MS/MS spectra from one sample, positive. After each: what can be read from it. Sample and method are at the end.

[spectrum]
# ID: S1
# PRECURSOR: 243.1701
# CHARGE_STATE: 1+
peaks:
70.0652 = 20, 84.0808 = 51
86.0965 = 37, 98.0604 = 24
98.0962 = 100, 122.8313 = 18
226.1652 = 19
The ion is C12H23N2O3+. tR 17.2 min. CE 50.
Annotated peaks: m/z 70.0652 C4H8N+; m/z 84.0808 C5H10N+; m/z 86.0965 C5H12N+; m/z 98.0604 C5H8NO+; m/z 98.0962 C6H12N+

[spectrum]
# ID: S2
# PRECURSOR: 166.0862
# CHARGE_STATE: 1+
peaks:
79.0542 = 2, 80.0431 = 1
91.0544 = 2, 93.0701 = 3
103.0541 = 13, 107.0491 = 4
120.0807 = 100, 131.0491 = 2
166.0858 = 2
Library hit: Phenylalanine; C9H11NO2; [M+H]+; NC(Cc1ccccc1)C(=O)O. No standard was run, so an isomer is possible. Belongs to Carboxylic acids and derivatives. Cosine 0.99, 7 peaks. tR 17.2 min. CE 50.
Annotated peaks: m/z 79.0542 C6H7+; m/z 91.0544 C7H7+; m/z 93.0701 C7H9+; m/z 103.0541 C8H7+; m/z 107.0491 C7H7O+; m/z 120.0807 C8H10N+; m/z 131.0491 C9H7O+; m/z 166.0858 C9H12NO2+ (precursor)

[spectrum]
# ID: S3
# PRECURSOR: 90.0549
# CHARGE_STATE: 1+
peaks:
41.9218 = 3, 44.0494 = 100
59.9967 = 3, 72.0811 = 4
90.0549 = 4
The ion is C3H8NO2+. tR 17.2 min. CE 50.
Annotated peaks: m/z 44.0494 C2H6N+; m/z 90.0549 C3H8NO2+ (precursor)
Chance of each structure for C3H7NO2 [M+H]+: Alanine, CC(N)C(=O)O: 0.05; Sarcosine, CNCC(=O)O: 0.05; beta-Alanine, NCCC(=O)O: 0.04; other: 0.86

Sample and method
Mass spectrometer: Thermo Orbitrap Exploris 240
Run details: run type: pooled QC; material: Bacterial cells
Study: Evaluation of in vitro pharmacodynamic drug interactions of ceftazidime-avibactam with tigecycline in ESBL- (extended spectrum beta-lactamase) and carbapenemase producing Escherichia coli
